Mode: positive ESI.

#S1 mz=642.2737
85.0290 ... 99 C4H5O2+
93.0703 ... 36
97.0289 ... 37
121.0650 ... 94 C8H9O+
127.0391 ... 44 C6H7O3+
145.0495 ... 41 C6H9O4+
149.0598 ... 437 C9H9O2+
150.0630 ... 41
177.0546 ... 94 C10H9O3+
181.0859 ... 537 C10H13O3+
182.0895 ... 77
191.0704 ... 38
193.0859 ... 85 C11H13O3+
209.0808 ... 1000 C11H13O4+
210.0847 ... 177
371.1335 ... 58 C17H23O9+
372.1394 ... 33
C30H44NO14+; most likely C30H40O14 as [M+NH4]+. No structure assigned. (p = 0.99). RT 130 s.

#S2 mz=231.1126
87.0445 ... 38
130.0652 ... 163 C9H8N+ indolylmethyl (quinolinium)
143.0731 ... 34
144.0808 ... 63 C10H10N+
146.0601 ... 119 C9H8NO+
154.0652 ... 59 C11H8N+
158.0963 ... 1000 C11H12N+
159.1002 ... 131
168.0807 ... 177 C12H10N+
188.0705 ... 313 C11H10NO2+
189.0736 ... 45
214.0861 ... 314 C13H12NO2+
215.0895 ... 51
231.1128 ... 182 C13H15N2O2+ precursor
Neutral formula C13H14N2O2 ([M+H]+); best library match Tetrahydroharman-3-carboxylic acid, SMILES CC1NC(C(=O)O)Cc2c1[nH]c1ccccc21. RT 111 s.

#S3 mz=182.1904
83.0861 ... 74 C6H11+
100.1125 ... 143 C6H14N+
101.1158 ... 11
113.9640 ... 18
124.0759 ... 16
131.9743 ... 10
139.0753 ... 11
159.9690 ... 5
163.0388 ... 11
164.0429 ... 16
182.1904 ... 1000 C12H24N+ precursor
Ion formula C12H24N+; adduct and structure open. Class: Organonitrogen compounds. (p = 1.00). RT 149 s.

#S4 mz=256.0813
110.0366 ... 43
123.0442 ... 47 C7H7O2+
125.0599 ... 70 C7H9O2+
136.0393 ... 43 C7H6NO2+
137.0472 ... 315 C7H7NO2+•
152.0705 ... 43 C8H10NO2+
153.0544 ... 179 C8H9O3+
164.0342 ... 40
166.0135 ... 49 C7H4NO4+
168.0656 ... 59 C8H10NO3+
181.0370 ... 352 C8H7NO4+•
196.0605 ... 1000 C9H10NO4+
197.0638 ... 120
208.0603 ... 38
210.0759 ... 38
223.0475 ... 58
225.0632 ... 48
238.0709 ... 94 C11H12NO5+
C11H14NO6+; most likely C11H13NO6 as [M+H]+. No structure assigned. (p = 0.98). RT 130 s.

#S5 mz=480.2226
93.0340 ... 116 C6H5O+
106.0416 ... 79
121.0650 ... 121 C8H9O+
125.0599 ... 76 C7H9O2+
149.0597 ... 363 C9H9O2+
150.0633 ... 35
153.0910 ... 130 C9H13O2+
163.0412 ... 34
167.0728 ... 33
177.0546 ... 337 C10H9O3+
178.0583 ... 44
181.0858 ... 279 C10H13O3+
182.0930 ... 40
209.0807 ... 1000 C11H13O4+
210.0879 ... 144
C24H34NO9+; most likely C24H30O9 as [M+NH4]+. No structure assigned. (p = 0.96). RT 115 s.

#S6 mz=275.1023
87.0446 ... 59 C4H7O2+
118.0655 ... 62 C8H8N+
130.0653 ... 110 C9H8N+
156.0808 ... 94 C11H10N+
159.0917 ... 764 C10H11N2+
160.0954 ... 101
168.0810 ... 60 C12H10N+
170.0599 ... 44 C11H8NO+
172.0966 ... 95
184.0758 ... 420 C12H10NO+
185.0795 ... 58
188.0706 ... 76 C11H10NO2+
202.0862 ... 1000 C12H12NO2+
203.0896 ... 153
229.0973 ... 41 C13H13N2O2+
240.0654 ... 67 C14H10NO3+
258.0758 ... 90 C14H12NO4+
275.1032 ... 67 C14H15N2O4+ precursor
Ion C14H15N2O4+; neutral C14H14N2O4, RDBE 9; structure open. RT 131 s.

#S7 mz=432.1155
127.0392 ... 33
137.0472 ... 64
153.0546 ... 34
155.0703 ... 83 C8H11O3+
163.0389 ... 94 C9H7O3+
166.0499 ... 119 C8H8NO3+
179.0576 ... 57
181.0368 ... 82
196.0604 ... 278 C9H10NO4+
208.0603 ... 177 C10H10NO4+
224.0553 ... 1000 C10H10NO5+
225.0587 ... 136
271.0599 ... 82 C15H11O5+
C17H22NO12+; most likely C17H21NO12 as [M+H]+. No structure assigned. (p = 0.97). RT 134 s.

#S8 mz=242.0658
110.0365 ... 48
123.0442 ... 70 C7H7O2+
125.0599 ... 79 C7H9O2+
136.0393 ... 57 C7H6NO2+
137.0471 ... 246 C7H7NO2+•
153.0420 ... 69
153.0547 ... 137 C8H9O3+
166.0135 ... 79 C7H4NO4+
166.0499 ... 90 C8H8NO3+
168.0654 ... 50 C8H10NO3+
179.0576 ... 114 C9H9NO3+•
181.0368 ... 334 C8H7NO4+•
194.0083 ... 61
196.0604 ... 775 C9H10NO4+
197.0639 ... 92
209.0318 ... 190 C9H7NO5+•
224.0552 ... 1000 C10H10NO5+
225.0589 ... 156
Ion formula C10H12NO6+; adduct and structure open. (p = 1.00). RT 105 s.

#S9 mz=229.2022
81.0342 ... 57 C5H5O+
84.0822 ... 40
85.0298 ... 54
86.0978 ... 30
87.0084 ... 42
97.0300 ... 95
99.0456 ... 37
109.0301 ... 91
112.1125 ... 170 C7H14N+
113.0713 ... 159 C5H9N2O+
127.0393 ... 77
129.1405 ... 77
155.1179 ... 932 C8H15N2O+
156.1217 ... 95
172.1467 ... 30
212.1757 ... 193 C11H22N3O+
229.2023 ... 1000 C11H25N4O+ precursor
C11H25N4O+; most likely C11H24N4O as [M+H]+. No structure assigned. (p = 0.91). RT 134 s.
Ranked candidates for C11H24N4O [M+H]+: N-(3-aminopropyl)-N'-(3-isocyanatopropyl)butane-1,4-diamine, NCCCNCCCCNCCCN=C=O, p=15%; NCCCNCCCCN1CCCNC1=O (in silico), p=12%; O=C1NCCCNCCCCNCCCN1 (in silico), p=3%; none of these, p=70%

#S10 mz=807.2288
137.0472 ... 54
153.0544 ... 61 C8H9O3+
181.0369 ... 124 C8H7NO4+•
196.0604 ... 625 C9H10NO4+
197.0638 ... 70
208.0603 ... 40 C10H10NO4+
224.0553 ... 1000 C10H10NO5+
225.0590 ... 134
242.0657 ... 243 C10H12NO6+
243.0691 ... 32
Ion formula C32H43N2O22+; adduct and structure open. (p = 0.93). RT 122 s.
Ranked candidates for C16H21NO11 [2M+H]+: COc1ccc2c(c1OC)OC(OC1OC(CO)C(O)C(O)C1O)C(=O)N2O, p=30%; none of these, p=70%

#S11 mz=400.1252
79.0548 ... 227 C6H7+
81.0341 ... 322 C5H5O+
81.0705 ... 379 C6H9+
85.0290 ... 810 C4H5O2+
97.0288 ... 247 C5H5O2+
99.0445 ... 158 C5H7O2+
105.0186 ... 167 C3H5O4+
109.0287 ... 621 C6H5O2+
127.0391 ... 1000 C6H7O3+
152.0706 ... 503 C8H10NO2+
166.0863 ... 227 C9H12NO2+
177.0546 ... 475 C10H9O3+
182.0811 ... 229 C9H12NO3+
189.0393 ... 167 C7H9O6+
194.0447 ... 215 C9H8NO4+
194.0811 ... 681 C10H12NO3+
218.0810 ... 283 C12H12NO3+
260.0916 ... 594 C14H14NO4+
C17H22NO10+; most likely C17H21NO10 as [M+H]+. No structure assigned. (p = 0.98). RT 116 s.
Ranked candidates for C17H21NO10 [M+H]+: O=C(O)CC(=O)OCC1OC(N2C(=O)C3CC=CCC3C2=O)C(O)C(O)C1O (in silico), p=14%; none of these, p=86%

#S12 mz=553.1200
85.0290 ... 64 C4H5O2+
97.0289 ... 45 C5H5O2+
109.0287 ... 35
127.0391 ... 86 C6H7O3+
137.0234 ... 1000 C7H5O3+
138.0267 ... 92
177.0572 ... 33
178.0497 ... 153
179.0340 ... 84 C9H7O4+
203.0340 ... 35
287.0546 ... 102
305.0653 ... 267 C15H13O7+
306.0685 ... 52
C24H25O15+; most likely C24H24O15 as [M+H]+. No structure assigned. (p = 0.96). RT 128 s.
Ranked candidates for C24H24O15 [M+H]+: O=C(O)CC(=O)OCC1OC(OC2=C(c3cc(O)c(O)c(O)c3)OC3C=C(O)C=C(O)C3=C2)C(O)C(O)C1O, p=11%; O=C(CC(=O)OC1OC(CO)C(O)C(O)C1O)OC1=C(c2ccc(O)c(O)c2)OC2C=C(O)C=C(O)C2C1=O, p=3%; none of these, p=86%

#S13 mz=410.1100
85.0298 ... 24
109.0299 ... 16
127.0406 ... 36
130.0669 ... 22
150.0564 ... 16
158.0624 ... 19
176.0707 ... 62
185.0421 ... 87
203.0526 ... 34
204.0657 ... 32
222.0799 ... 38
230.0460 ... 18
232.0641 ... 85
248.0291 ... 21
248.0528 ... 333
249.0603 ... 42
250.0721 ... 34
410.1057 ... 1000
No annotation. RT 116 s.

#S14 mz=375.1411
147.0441 ... 57 C9H7O2+
150.0550 ... 117 C8H8NO2+
166.0499 ... 79 C8H8NO3+
169.0260 ... 32
178.0499 ... 1000 C9H8NO3+
179.0533 ... 112
194.0448 ... 79 C9H8NO4+
196.0605 ... 194 C9H10NO4+
231.0110 ... 64
Ion formula C15H23N2O9+; adduct and structure open. (p = 0.99). RT 119 s.

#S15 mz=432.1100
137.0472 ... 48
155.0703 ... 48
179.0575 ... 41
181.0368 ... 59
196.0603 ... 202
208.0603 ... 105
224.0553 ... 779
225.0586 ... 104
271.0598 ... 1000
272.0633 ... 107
Unknown. RT 128 s.

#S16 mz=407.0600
117.0338 ... 52 C8H5O+
145.0284 ... 398 C9H5O2+
146.0318 ... 49
177.0546 ... 1000 C10H9O3+
178.0589 ... 118
199.0366 ... 978 C10H8NaO3+
200.0401 ... 127
231.0112 ... 246 C6H8NaO8+
C16H16NaO11+; most likely C16H16O11 as [M+Na]+. No structure assigned. (p = 0.99). RT 126 s.
Ranked candidates for C16H16O11 [M+Na]+: 2-Feruloylhydroxycitric acid, COc1cc(C=CC(=O)OC(C(=O)O)C(O)(CC(=O)O)C(=O)O)ccc1O, p=45%; none of these, p=55%

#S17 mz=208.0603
136.0394 ... 43 C7H6NO2+
137.0472 ... 309 C7H7NO2+•
149.0598 ... 50 C9H9O2+
150.0547 ... 72 C8H8NO2+
152.0341 ... 50 C7H6NO3+
163.0265 ... 168 C8H5NO3+•
164.0339 ... 64 C8H6NO3+
165.0421 ... 223 C8H7NO3+•
168.0291 ... 118 C7H6NO4+
178.0499 ... 522 C9H8NO3+
179.0535 ... 60
180.0655 ... 1000 C9H10NO3+
181.0691 ... 122
183.0526 ... 143 C8H9NO4+•
190.0500 ... 72 C10H8NO3+
193.0370 ... 333 C9H7NO4+•
194.0400 ... 43
208.0604 ... 525 C10H10NO4+ precursor
Ion formula C10H10NO4+; adduct and structure open. (p = 1.00). RT 106 s.

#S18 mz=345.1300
85.0289 ... 49 C4H5O2+
120.0446 ... 111 C7H6NO+
147.0441 ... 46 C9H7O2+
148.0393 ... 1000 C8H6NO2+
149.0428 ... 106
165.0550 ... 31 C9H9O3+
166.0498 ... 437 C8H8NO3+
167.0536 ... 54
289.0531 ... 46
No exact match. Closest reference: 3-[4-[(2S,3R,4S,5S,6R)-3,4,5-trihydroxy-6-(hydroxymethyl)oxan-2-yl]oxyphenyl]prop-2-enoic acid, O=C(O)C=Cc1ccc(OC2OC(CO)C(O)C(O)C2O)cc1 ([M+NH4]+ 344.1340), shifted by +0.9952 (+N -CH). 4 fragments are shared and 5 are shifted. So [M+NH4]+ of C14H17NO8. The link is tentative. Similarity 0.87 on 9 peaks. RT 104 s.

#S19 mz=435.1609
137.0472 ... 72
153.0546 ... 87 C8H9O3+
166.0499 ... 36
181.0369 ... 160 C8H7NO4+•
196.0604 ... 1000 C9H10NO4+
197.0639 ... 116
224.0553 ... 212 C10H10NO5+
225.0619 ... 96 C7H13O8+
256.0813 ... 40 C11H14NO6+
C17H27N2O11+; most likely C17H23NO11 as [M+NH4]+. No structure assigned. (p = 0.95). RT 141 s.
Ranked candidates for C17H23NO11 [M+NH4]+: HDM2BOA-glucoside, COc1ccc2c(c1OC)OC(OC1OC(CO)C(O)C(O)C1O)C(=O)N2OC, p=48%; none of these, p=52%

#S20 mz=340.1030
81.0349 ... 42
85.0290 ... 141 C4H5O2+
87.0092 ... 36
97.0289 ... 85 C5H5O2+
99.0455 ... 36
105.0186 ... 107 C3H5O4+
109.0287 ... 95 C6H5O2+
122.0603 ... 100 C7H8NO+
127.0391 ... 197 C6H7O3+
145.0286 ... 31
145.0515 ... 57
147.0441 ... 427 C9H7O2+
148.0475 ... 95
150.0550 ... 1000 C8H8NO2+
151.0585 ... 114
177.0547 ... 91 C10H9O3+
180.0883 ... 30
231.0500 ... 34
Ion formula C15H18NO8+; adduct and structure open. Another ion of the same compound would help confirm this. (p = 0.95). RT 98 s.

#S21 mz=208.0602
121.0650 ... 141 C8H9O+
136.0394 ... 108 C7H6NO2+
137.0472 ... 189 C7H7NO2+•
149.0598 ... 205 C9H9O2+
149.0961 ... 81
163.0263 ... 110 C8H5NO3+•
164.0341 ... 155 C8H6NO3+
165.0421 ... 321 C8H7NO3+•
166.0499 ... 478 C8H8NO3+
167.0536 ... 102
177.0547 ... 106
178.0499 ... 308 C9H8NO3+
180.0655 ... 1000 C9H10NO3+
181.0687 ... 109
183.0524 ... 83
191.0702 ... 78
193.0369 ... 277 C9H7NO4+•
208.0603 ... 582 C10H10NO4+ precursor
Ion formula C10H10NO4+; adduct and structure open. (p = 0.99). RT 129 s.

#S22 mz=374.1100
85.0289 ... 55 C4H5O2+
95.0496 ... 44 C6H7O+
110.0604 ... 71 C6H8NO+
122.0603 ... 33
123.0442 ... 44 C7H7O2+
138.0551 ... 44 C7H8NO2+
147.0441 ... 46 C9H7O2+
150.0549 ... 97 C8H8NO2+
163.0389 ... 189 C9H7O3+
166.0499 ... 725 C8H8NO3+
167.0534 ... 79
177.0546 ... 35
178.0498 ... 1000 C9H8NO3+
179.0533 ... 58
194.0448 ... 796 C9H8NO4+
195.0484 ... 96
196.0605 ... 215 C9H10NO4+
212.0553 ... 81 C9H10NO5+
DIMBOA + O-Hex, COc1ccc2c(c1)OC(OC1OC(CO)C(O)C(O)C1O)C(=O)N2O or a close isomer (C15H19NO10, [M+H]+). (p = 0.94). RT 105 s.
Ranked candidates for C15H19NO10 [M+H]+: DIMBOA + O-Hex, COc1ccc2c(c1)OC(OC1OC(CO)C(O)C(O)C1O)C(=O)N2O, p=94%; none of these, p=6%

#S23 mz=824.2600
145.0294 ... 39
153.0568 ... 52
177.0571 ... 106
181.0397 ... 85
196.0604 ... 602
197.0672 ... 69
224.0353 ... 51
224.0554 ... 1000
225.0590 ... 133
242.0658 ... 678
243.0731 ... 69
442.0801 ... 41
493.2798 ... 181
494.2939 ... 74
No confident match or formula. RT 126 s.

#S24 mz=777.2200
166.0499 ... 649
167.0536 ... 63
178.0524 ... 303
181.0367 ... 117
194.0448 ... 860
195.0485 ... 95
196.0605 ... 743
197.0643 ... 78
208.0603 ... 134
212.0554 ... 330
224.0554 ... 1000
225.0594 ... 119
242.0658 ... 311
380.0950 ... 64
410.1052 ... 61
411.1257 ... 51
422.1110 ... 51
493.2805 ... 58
No annotation. RT 112 s.

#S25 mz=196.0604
122.0602 ... 52 C7H8NO+
135.0314 ... 35
137.0471 ... 38
145.0284 ... 52
150.0549 ... 772 C8H8NO2+
151.0584 ... 83
153.0545 ... 52 C8H9O3+
177.0545 ... 71
178.0497 ... 1000 C9H8NO3+
179.0531 ... 122
196.0604 ... 180 C9H10NO4+ precursor
Ion formula C9H10NO4+; adduct and structure open. (p = 1.00). RT 115 s.

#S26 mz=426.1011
127.0401 ... 37
147.0463 ... 41
150.0776 ... 482
160.0781 ... 51
169.0470 ... 60 C6H10NaO4+
178.0862 ... 89 C10H12NO2+
185.0422 ... 1000 C6H10NaO5+
186.0489 ... 79
191.0553 ... 237 C7H11O6+
203.0528 ... 200 C6H12NaO6+
218.0460 ... 43 C11H8NO4+
231.0475 ... 433 C7H12NaO7+
232.0554 ... 40
246.0413 ... 53
264.0885 ... 46
295.1147 ... 123
409.1068 ... 46
426.1002 ... 317 C16H21NNaO11+ precursor
C16H21NNaO11+; most likely C16H21NO11 as [M+Na]+. No structure assigned. (p = 0.92). RT 119 s.
Ranked candidates for C16H21NO11 [M+Na]+: COc1ccc2c(c1OC)OC(OC1OC(CO)C(O)C(O)C1O)C(=O)N2O, p=46%; COc1ccc2c(c1)OC(O)(C1(O)C(O)OC(CO)C(O)C1O)C(=O)N2OC, p=5%; COc1cc2c(cc1OC)N(O)C(=O)C(OC1OC(CO)C(O)C(O)C1O)O2 (in silico), p=4%; COc1c(CO)ccc2c1OC(OC1OC(CO)C(O)C(O)C1O)C(=O)N2O, p=4%; none of these, p=41%

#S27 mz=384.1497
81.0341 ... 286 C5H5O+
85.0290 ... 752 C4H5O2+
87.0082 ... 201 C3H3O3+
97.0289 ... 447 C5H5O2+
99.0445 ... 149 C5H7O2+
101.0601 ... 817 C5H9O2+
105.0186 ... 493 C3H5O4+
109.0287 ... 343 C6H5O2+
113.0250 ... 121
127.0391 ... 1000 C6H7O3+
145.0496 ... 244 C6H9O4+
159.0309 ... 137
163.0389 ... 126 C9H7O3+
166.0499 ... 118 C8H8NO3+
173.0444 ... 482 C7H9O5+
177.0546 ... 158 C10H9O3+
194.0449 ... 101 C9H8NO4+
231.0500 ... 136
C14H26NO11+; most likely C14H22O11 as [M+NH4]+. No structure assigned. (p = 0.99). RT 100 s.

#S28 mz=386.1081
109.0287 ... 35
127.0390 ... 34
150.0549 ... 177 C8H8NO2+
166.0498 ... 409 C8H8NO3+
178.0498 ... 1000 C9H8NO3+
179.0532 ... 118
194.0447 ... 40
196.0603 ... 98 C9H10NO4+
Ion formula C16H20NO10+; adduct and structure open. (p = 1.00). RT 148 s.

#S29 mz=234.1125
145.0284 ... 82 C9H5O2+
177.0546 ... 603 C10H9O3+
178.0582 ... 78
208.0603 ... 33
234.1124 ... 1000 C13H16NO3+ precursor
Ion formula C13H16NO3+; adduct and structure open. (p = 1.00). RT 98 s.

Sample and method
Organism: Zea mays
Acquired on: Q-Exactive
Method: Q-Exactive LC-MS/MS
Health: healthy
Title: 3D-Maize I
Tags: Maize, Metabolomics, LC-MS/MS
